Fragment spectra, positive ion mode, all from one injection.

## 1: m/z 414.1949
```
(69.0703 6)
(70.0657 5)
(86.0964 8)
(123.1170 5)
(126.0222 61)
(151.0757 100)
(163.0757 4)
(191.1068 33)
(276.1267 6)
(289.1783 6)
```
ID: C20H32NO6S+; most likely C20H31NO6S as [M+H]+. No structure assigned. Class: Benzopyrans. tR 239 s.
Annotated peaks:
- 276.1267 C12H22NO4S+ loss of C8H10O2
- 191.1068 C12H15O2+
- 163.0757 C10H11O2+
- 151.0757 C9H11O2+
- 126.0222 C2H8NO3S+
- 123.1170 C9H15+
- 86.0964 C5H12N+
- 70.0657 C4H8N+
- 69.0703 C5H9+
Chance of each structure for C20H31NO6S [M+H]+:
- Cc1c(O)cc2c(c1C)OC(C)(CCCC(C)C(=O)NCCS(=O)(=O)O)CC2 (in silico): 0.21
- other: 0.79

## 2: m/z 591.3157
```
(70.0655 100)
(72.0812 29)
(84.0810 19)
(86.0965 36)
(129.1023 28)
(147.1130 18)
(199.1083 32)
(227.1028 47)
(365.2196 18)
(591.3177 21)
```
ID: C28H43N6O8+; most likely C28H42N6O8 as [M+H]+. No structure assigned. tR 148 s.
Annotated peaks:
- 591.3177 precursor
- 365.2196 C18H29N4O4+
- 227.1028 C10H15N2O4+
- 199.1083 C9H15N2O3+
- 147.1130 C6H15N2O2+
- 129.1023 C6H13N2O+
- 86.0965 C5H12N+
- 84.0810 C5H10N+
- 72.0812 C4H10N+
- 70.0655 C4H8N+
Chance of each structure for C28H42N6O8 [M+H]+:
- CC(NC(=O)C(Cc1ccccc1)NC(=O)C(CCC(=O)O)NC(=O)C1CCCN1)C(=O)NC(CCCCN)C(=O)O (in silico): 0.22
- other: 0.78

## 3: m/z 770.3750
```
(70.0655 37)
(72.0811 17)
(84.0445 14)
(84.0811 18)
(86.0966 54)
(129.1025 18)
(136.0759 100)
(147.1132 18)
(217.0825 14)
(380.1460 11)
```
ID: C34H56N7O11S+; most likely C34H55N7O11S as [M+H]+. No structure assigned. Class: Polypeptides. tR 197 s.
Annotated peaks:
- 217.0825 C8H13N2O5+
- 147.1132 C6H15N2O2+
- 136.0759 C8H10NO+
- 129.1025 C6H13N2O+
- 86.0966 C5H12N+
- 84.0811 C5H10N+
- 84.0445 C4H6NO+
- 72.0811 C4H10N+
- 70.0655 C4H8N+

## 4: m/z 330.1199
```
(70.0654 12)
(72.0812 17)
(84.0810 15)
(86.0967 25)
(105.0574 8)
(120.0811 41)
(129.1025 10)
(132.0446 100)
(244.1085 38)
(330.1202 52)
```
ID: Level 4: C15H15N5O4 | [M+H]+. tR 128 s.
Annotated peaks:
- 330.1202 precursor
- 244.1085 C13H14N3O2+ loss of C2H2N2O2
- 132.0446 C8H6NO+ loss of C7H10N4O3
- 120.0811 C8H10N+
- 84.0810 C5H10N+
- 72.0812 C4H10N+
- 70.0654 C4H8N+

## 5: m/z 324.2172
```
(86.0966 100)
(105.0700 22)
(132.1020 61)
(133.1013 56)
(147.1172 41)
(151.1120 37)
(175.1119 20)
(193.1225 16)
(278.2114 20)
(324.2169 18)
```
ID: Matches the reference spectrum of JA-L-Ile. Formula C18H29NO4, ion [M+H]+, structure CCC=CCC1C(=O)CCC1CC(=O)NC(C(=O)O)C(C)CC. A positional isomer or stereoisomer could give the same spectrum. Compound class: Carboxylic acids and derivatives. tR 198 s.
Annotated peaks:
- 324.2169 precursor
- 278.2114 C17H28NO2+ loss of CH2O2
- 193.1225 C12H17O2+ loss of C6H13NO2
- 175.1119 C12H15O+ loss of C6H15NO3
- 151.1120 C10H15O+ loss of C8H15NO3
- 147.1172 C11H15+ loss of C7H15NO4
- 133.1013 C10H13+ loss of C8H17NO4
- 132.1020 C6H14NO2+ loss of C12H16O2
- 105.0700 C8H9+
- 86.0966 C5H12N+

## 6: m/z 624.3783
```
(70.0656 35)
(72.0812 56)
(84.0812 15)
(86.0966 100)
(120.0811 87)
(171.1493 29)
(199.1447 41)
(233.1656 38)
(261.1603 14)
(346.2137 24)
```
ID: C34H50N5O6+; most likely C34H49N5O6 as [M+H]+. No structure assigned. Class: Carboxylic acids and derivatives. tR 241 s.
Annotated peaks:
- 346.2137 C19H28N3O3+
- 261.1603 C15H21N2O2+
- 233.1656 C14H21N2O+
- 199.1447 C10H19N2O2+
- 171.1493 C9H19N2O+
- 120.0811 C8H10N+
- 86.0966 C5H12N+
- 84.0812 C5H10N+
- 72.0812 C4H10N+
- 70.0656 C4H8N+
Chance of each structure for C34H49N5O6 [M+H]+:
- CCC(C)C(NC(=O)C(Cc1ccccc1)NC(=O)C(NC(=O)C(N)C(C)C)C(C)C)C(=O)NC(Cc1ccccc1)C(=O)O (in silico): 0.18
- other: 0.82

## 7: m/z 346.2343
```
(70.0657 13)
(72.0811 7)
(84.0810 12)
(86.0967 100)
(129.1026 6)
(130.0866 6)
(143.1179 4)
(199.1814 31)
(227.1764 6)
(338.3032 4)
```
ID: C16H32N3O5+; most likely C16H31N3O5 as [M+H]+. No structure assigned. tR 86 s.
Annotated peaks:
- 227.1764 C12H23N2O2+ loss of C4H9NO3
- 199.1814 C11H23N2O+ loss of C5H9NO4
- 143.1179 C7H15N2O+
- 130.0866 C6H12NO2+
- 129.1026 C6H13N2O+
- 86.0967 C5H12N+
- 84.0810 C5H10N+
- 72.0811 C4H10N+
- 70.0657 C4H8N+

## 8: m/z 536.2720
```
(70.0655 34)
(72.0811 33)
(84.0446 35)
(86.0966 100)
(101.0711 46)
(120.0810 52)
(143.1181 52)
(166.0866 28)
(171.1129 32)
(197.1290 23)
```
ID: C25H38N5O8+; most likely C25H37N5O8 as [M+H]+. No structure assigned. tR 179 s.
Annotated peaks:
- 197.1290 C10H17N2O2+
- 171.1129 C8H15N2O2+
- 166.0866 C9H12NO2+
- 143.1181 C7H15N2O+
- 120.0810 C8H10N+
- 101.0711 C4H9N2O+
- 86.0966 C5H12N+
- 84.0446 C4H6NO+
- 72.0811 C4H10N+
- 70.0655 C4H8N+
Chance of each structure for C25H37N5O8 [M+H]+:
- CC(C)CC(NC(=O)C(N)CCC(=O)O)C(=O)NC(CCC(N)=O)C(=O)NC(Cc1ccccc1)C(=O)O (in silico): 0.15
- other: 0.85

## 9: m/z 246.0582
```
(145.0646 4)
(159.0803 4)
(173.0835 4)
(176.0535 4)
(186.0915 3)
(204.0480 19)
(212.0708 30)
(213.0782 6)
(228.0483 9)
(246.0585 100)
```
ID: C13H12NO2S+; most likely C13H11NO2S as [M+H]+. No structure assigned. tR 231 s.
Annotated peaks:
- 246.0585 precursor
- 228.0483 C13H10NOS+ loss of H2O
- 213.0782 C13H11NO2+•
- 212.0708 C13H10NO2+ loss of H2S
- 204.0480 C11H10NOS+ loss of C2H2O
- 186.0915 C12H12NO+ loss of COS
- 176.0535 C10H10NS+ loss of C3H2O2
- 173.0835 C11H11NO+•
- 159.0803 C11H11O+ loss of C2HNOS
- 145.0646 C10H9O+ loss of C3H3NOS

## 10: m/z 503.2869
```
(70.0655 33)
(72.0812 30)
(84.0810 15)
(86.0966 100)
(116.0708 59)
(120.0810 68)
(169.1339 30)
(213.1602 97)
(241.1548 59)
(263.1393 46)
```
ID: Composition C26H39N4O6+; not identified further. tR 219 s.
Annotated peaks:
- 263.1393 C14H19N2O3+
- 241.1548 C12H21N2O3+
- 213.1602 C11H21N2O2+
- 169.1339 C9H17N2O+
- 120.0810 C8H10N+
- 116.0708 C5H10NO2+
- 86.0966 C5H12N+
- 84.0810 C5H10N+
- 72.0812 C4H10N+
- 70.0655 C4H8N+

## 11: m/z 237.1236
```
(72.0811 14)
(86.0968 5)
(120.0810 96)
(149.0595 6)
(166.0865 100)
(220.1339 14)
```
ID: Level 3: related to the [M+H]+ ion of Glycyl-L-phenylalanine, NCC(=O)NC(Cc1ccccc1)C(=O)O, with +CH2 (+14.0157 Da). That gives C12H16N2O3 ([M+H]+). The link is tentative. tR 49 s.
Annotated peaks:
- 166.0865 C9H12NO2+ loss of C3H5NO
- 149.0595 C9H9O2+ loss of C3H8N2O
- 120.0810 C8H10N+ loss of C4H7NO3
- 86.0968 C5H12N+ loss of C7H5NO3
- 72.0811 C4H10N+ loss of C8H7NO3

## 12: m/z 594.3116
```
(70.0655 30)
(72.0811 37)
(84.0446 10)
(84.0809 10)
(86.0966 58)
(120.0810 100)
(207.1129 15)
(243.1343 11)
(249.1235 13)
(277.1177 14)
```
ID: C28H44N5O9+; most likely C28H43N5O9 as [M+H]+. No structure assigned. Class: Carboxylic acids and derivatives. tR 203 s.
Annotated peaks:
- 249.1235 C13H17N2O3+
- 243.1343 C11H19N2O4+
- 207.1129 C11H15N2O2+
- 120.0810 C8H10N+
- 86.0966 C5H12N+
- 84.0809 C5H10N+
- 84.0446 C4H6NO+
- 72.0811 C4H10N+
- 70.0655 C4H8N+

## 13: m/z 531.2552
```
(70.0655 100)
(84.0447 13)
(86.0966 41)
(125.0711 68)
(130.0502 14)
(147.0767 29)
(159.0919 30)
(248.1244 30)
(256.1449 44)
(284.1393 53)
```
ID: C25H35N6O7+; most likely C25H34N6O7 as [M+H]+. No structure assigned. Class: Polypeptides. tR 228 s.
Annotated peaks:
- 284.1393 C16H18N3O2+
- 256.1449 C15H18N3O+
- 248.1244 C9H18N3O5+
- 159.0919 C10H11N2+
- 147.0767 C5H11N2O3+
- 130.0502 C5H8NO3+
- 125.0711 C6H9N2O+
- 86.0966 C5H12N+
- 84.0447 C4H6NO+
- 70.0655 C4H8N+
Chance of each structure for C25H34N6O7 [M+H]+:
- CC(O)C(NC(=O)C(Cc1c[nH]c2ccccc12)NC(=O)C1CCCN1)C(=O)NC(CCC(N)=O)C(=O)O (in silico): 0.19
- other: 0.81

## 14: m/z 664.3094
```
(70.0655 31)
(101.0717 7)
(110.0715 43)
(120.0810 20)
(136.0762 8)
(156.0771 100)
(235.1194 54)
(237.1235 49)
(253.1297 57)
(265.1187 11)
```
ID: Composition C33H42N7O8+; not identified further. Class: Polypeptides. tR 143 s.
Annotated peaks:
- 265.1187 C13H17N2O4+
- 253.1297 C11H17N4O3+
- 237.1235 C12H17N2O3+
- 235.1194 C11H15N4O2+
- 156.0771 C6H10N3O2+
- 136.0762 C8H10NO+
- 120.0810 C8H10N+
- 110.0715 C5H8N3+
- 101.0717 C4H9N2O+
- 70.0655 C4H8N+

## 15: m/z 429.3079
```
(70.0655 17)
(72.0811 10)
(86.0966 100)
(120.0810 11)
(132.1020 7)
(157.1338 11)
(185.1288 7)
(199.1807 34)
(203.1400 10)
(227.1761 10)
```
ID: C21H41N4O5+; most likely C21H40N4O5 as [M+H]+. No structure assigned. Class: Polypeptides. tR 195 s.
Annotated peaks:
- 227.1761 C12H23N2O2+
- 203.1400 C9H19N2O3+
- 199.1807 C11H23N2O+
- 185.1288 C9H17N2O2+
- 157.1338 C8H17N2O+
- 132.1020 C6H14NO2+
- 120.0810 C8H10N+
- 86.0966 C5H12N+
- 72.0811 C4H10N+
- 70.0655 C4H8N+

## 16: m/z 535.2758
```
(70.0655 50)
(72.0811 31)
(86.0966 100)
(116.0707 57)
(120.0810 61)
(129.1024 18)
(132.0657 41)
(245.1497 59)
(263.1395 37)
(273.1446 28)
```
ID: Composition C26H39N4O8+; not identified further. tR 187 s.
Annotated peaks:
- 273.1446 C12H21N2O5+
- 263.1395 C14H19N2O3+
- 245.1497 C11H21N2O4+
- 132.0657 C5H10NO3+
- 129.1024 C6H13N2O+
- 120.0810 C8H10N+
- 116.0707 C5H10NO2+
- 86.0966 C5H12N+
- 72.0811 C4H10N+
- 70.0655 C4H8N+

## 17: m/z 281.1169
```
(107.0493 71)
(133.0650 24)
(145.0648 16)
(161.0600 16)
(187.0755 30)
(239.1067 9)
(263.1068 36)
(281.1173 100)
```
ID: Composition C18H17O3+; not identified further. tR 194 s.
Annotated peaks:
- 281.1173 precursor
- 263.1068 C18H15O2+ loss of H2O
- 239.1067 C16H15O2+ loss of C2H2O
- 187.0755 C12H11O2+ loss of C6H6O
- 161.0600 C10H9O2+ loss of C8H8O
- 145.0648 C10H9O+ loss of C8H8O2
- 133.0650 C9H9O+ loss of C9H8O2
- 107.0493 C7H7O+ loss of C11H10O2

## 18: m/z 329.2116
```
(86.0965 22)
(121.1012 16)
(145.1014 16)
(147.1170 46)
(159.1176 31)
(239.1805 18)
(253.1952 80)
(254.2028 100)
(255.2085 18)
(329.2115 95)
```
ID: Precursor ion composition C21H29O3+; no structure assigned. tR 213 s.
Annotated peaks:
- 329.2115 precursor
- 254.2028 C19H26+•
- 253.1952 C19H25+ loss of C2H4O3
- 239.1805 C18H23+ loss of C3H6O3
- 159.1176 C12H15+ loss of C9H14O3
- 147.1170 C11H15+ loss of C10H14O3
- 145.1014 C11H13+ loss of C10H16O3
- 121.1012 C9H13+

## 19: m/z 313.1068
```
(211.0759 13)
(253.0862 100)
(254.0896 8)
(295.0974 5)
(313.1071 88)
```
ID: Best ion formula, uncertain: C18H17O5+. tR 232 s.
Annotated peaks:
- 313.1071 precursor
- 295.0974 C18H15O4+ loss of H2O
- 253.0862 C16H13O3+ loss of C2H4O2
- 211.0759 C14H11O2+ loss of C4H6O3

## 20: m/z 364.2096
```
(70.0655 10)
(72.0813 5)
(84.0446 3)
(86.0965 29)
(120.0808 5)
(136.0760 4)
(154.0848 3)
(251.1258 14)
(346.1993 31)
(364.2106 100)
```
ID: C18H31NNaO5+; most likely C18H31NO5 as [M+Na]+. No structure assigned. Class: Carboxylic acids and derivatives. tR 199 s.
Annotated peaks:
- 364.2106 precursor
- 346.1993 C18H29NNaO4+ loss of H2O
- 251.1258 C12H20NaO4+ loss of C6H11NO
- 154.0848 C6H13NNaO2+
- 136.0760 C8H10NO+
- 120.0808 C8H10N+
- 86.0965 C5H12N+
- 84.0446 C4H6NO+
- 72.0813 C4H10N+
- 70.0655 C4H8N+

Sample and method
Organism: Mus musculus
Mass spectrometer: Q Exactive
Method: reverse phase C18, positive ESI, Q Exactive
Extract: methanol-water (1:1)
Data set: ABX 3D Mouse Plates 1-16
Tags: 3DMouse
Accession: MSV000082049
